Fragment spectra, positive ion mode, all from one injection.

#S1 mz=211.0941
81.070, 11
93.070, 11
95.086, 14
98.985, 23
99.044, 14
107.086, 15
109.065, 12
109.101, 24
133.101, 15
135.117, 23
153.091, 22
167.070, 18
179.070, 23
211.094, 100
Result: Likely formula C9H16O4 ([M+Na]+, ion C9H16NaO4+). Another ion of the same compound would help confirm this. Retention 2.8 min.
Fragment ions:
  211.094: C9H16NaO4+ precursor
  153.091: C9H13O2+ (loss of H3NaO2)
  109.101: C8H13+ (loss of CH3NaO4)
  109.065: C7H9O+ (loss of C2H7NaO3)
  107.086: C8H11+ (loss of CH5NaO4)
  99.044: C5H7O2+ (loss of C4H9NaO2)
  95.086: C7H11+ (loss of C2H5NaO4)
  93.070: C7H9+ (loss of C2H7NaO4)
  81.070: C6H9+ (loss of C3H7NaO4)

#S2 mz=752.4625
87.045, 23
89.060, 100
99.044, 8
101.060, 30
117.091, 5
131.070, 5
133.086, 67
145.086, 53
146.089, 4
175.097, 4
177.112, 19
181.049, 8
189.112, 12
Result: Likely formula C33H66O17 ([M+NH4]+, ion C33H70NO17+). Retention 2.9 min.
Fragment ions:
  189.112: C9H17O4+
  181.049: C9H9O4+
  175.097: C8H15O4+
  145.086: C7H13O3+
  131.070: C6H11O3+
  117.091: C6H13O2+
  101.060: C5H9O2+
  99.044: C5H7O2+
  89.060: C4H9O2+
  87.045: C4H7O2+
Structure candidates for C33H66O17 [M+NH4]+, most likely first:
  OCCOCCOCCOCCOCCOCCOCCOCCOCCOCCOCCOCCOCCOCCOCCOCC1CO1, p=9%
  CCOC(=O)CCOCCOCCOCCOCCOCCOCCOCCOCCOCCOCCOCCOCCOCCOCCO (in silico), p=5%
  something else, p=86%

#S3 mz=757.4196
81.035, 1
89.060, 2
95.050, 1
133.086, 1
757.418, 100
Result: Likely formula C33H66O17 ([M+Na]+, ion C33H66NaO17+). Another ion of the same compound would help confirm this. Retention 2.9 min.
Fragment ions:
  757.418: C33H66NaO17+ precursor
  89.060: C4H9O2+

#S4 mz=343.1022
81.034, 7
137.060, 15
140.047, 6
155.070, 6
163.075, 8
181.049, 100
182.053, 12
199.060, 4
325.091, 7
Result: The ion is C15H19O9+. Retention 2.9 min.
Fragment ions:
  325.091: C15H17O8+ (loss of H2O)
  199.060: C9H11O5+ (loss of C6H8O4)
  181.049: C9H9O4+ (loss of C6H10O5)
  163.075: C10H11O2+ (loss of C5H8O7)
  155.070: C8H11O3+ (loss of C7H8O6)
  137.060: C8H9O2+
  81.034: C5H5O+

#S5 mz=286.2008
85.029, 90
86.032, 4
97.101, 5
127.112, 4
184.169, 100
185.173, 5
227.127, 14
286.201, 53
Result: [M+H]+ of CAR 8:1, C15H27NO4 (rule-based lipid annotation). Retention 2.9 min.
Fragment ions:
  286.201: C15H28NO4+ precursor
  227.127: C12H19O4+ (loss of C3H9N)
  184.169: C11H22NO+ (loss of C4H6O3)
  127.112: C8H15O+ (loss of C7H13NO3)
  97.101: C7H13+ (loss of C8H15NO4)
  85.029: C4H5O2+

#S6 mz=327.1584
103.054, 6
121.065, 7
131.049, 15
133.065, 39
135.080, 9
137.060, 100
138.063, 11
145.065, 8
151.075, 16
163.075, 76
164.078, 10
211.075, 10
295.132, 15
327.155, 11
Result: The ion is C20H23O4+. Retention 2.9 min.
Fragment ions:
  295.132: C19H19O3+ (loss of CH4O)
  211.075: C14H11O2+ (loss of C6H12O2)
  163.075: C10H11O2+ (loss of C10H12O2)
  151.075: C9H11O2+ (loss of C11H12O2)
  145.065: C10H9O+ (loss of C10H14O3)
  137.060: C8H9O2+ (loss of C12H14O2)
  135.080: C9H11O+ (loss of C11H12O3)
  133.065: C9H9O+ (loss of C11H14O3)
  131.049: C9H7O+ (loss of C11H16O3)
  121.065: C8H9O+
  103.054: C8H7+
Structure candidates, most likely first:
  Secoisolariciresinol, COc1cc(CC(CO)C(CO)Cc2ccc(O)c(OC)c2)ccc1O as [M+H-2H2O]+, p=30%
  COc1ccc2c(c1)CC(C1COc3ccc(OC)cc3C1)CO2 as [M+H]+, p=3%
  something else, p=67%

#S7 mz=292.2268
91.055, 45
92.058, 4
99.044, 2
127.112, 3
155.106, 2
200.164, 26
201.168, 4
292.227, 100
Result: Likely formula C18H30NO2 ([M]+, ion C18H30NO2+). Retention 3.0 min.
Fragment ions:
  292.227: C18H30NO2+ precursor
  200.164: C11H22NO2+ (loss of C7H8)
  155.106: C9H15O2+ (loss of C9H15N)
  127.112: C8H15O+ (loss of C10H15NO)
  99.044: C5H7O2+ (loss of C13H23N)
  91.055: C7H7+
Structure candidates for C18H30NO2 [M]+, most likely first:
  C[N+](C)(CCCCCCCCC(=O)O)Cc1ccccc1 (in silico), p=21%
  something else, p=79%

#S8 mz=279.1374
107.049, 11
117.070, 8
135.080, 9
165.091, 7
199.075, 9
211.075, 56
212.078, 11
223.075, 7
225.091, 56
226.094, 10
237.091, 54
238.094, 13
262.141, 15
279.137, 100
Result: The ion is C19H19O2+. Retention 3.1 min.
Fragment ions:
  279.137: C19H19O2+ precursor
  237.091: C16H13O2+ (loss of C3H6)
  225.091: C15H13O2+ (loss of C4H6)
  223.075: C15H11O2+ (loss of C4H8)
  211.075: C14H11O2+ (loss of C5H8)
  199.075: C13H11O2+ (loss of C6H8)
  165.091: C10H13O2+ (loss of C9H6)
  135.080: C9H11O+ (loss of C10H8O)
  117.070: C9H9+ (loss of C10H10O2)
  107.049: C7H7O+ (loss of C12H12O)

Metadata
Source given for the study: environmental samples
MS platform: Q Exactive
Material: surface swab
Setting: roommates apartment
Extract: 50% ethanol swab
Project: MS Human Habitat Group 4
Keywords: Room, floor, furniture, environment
Repository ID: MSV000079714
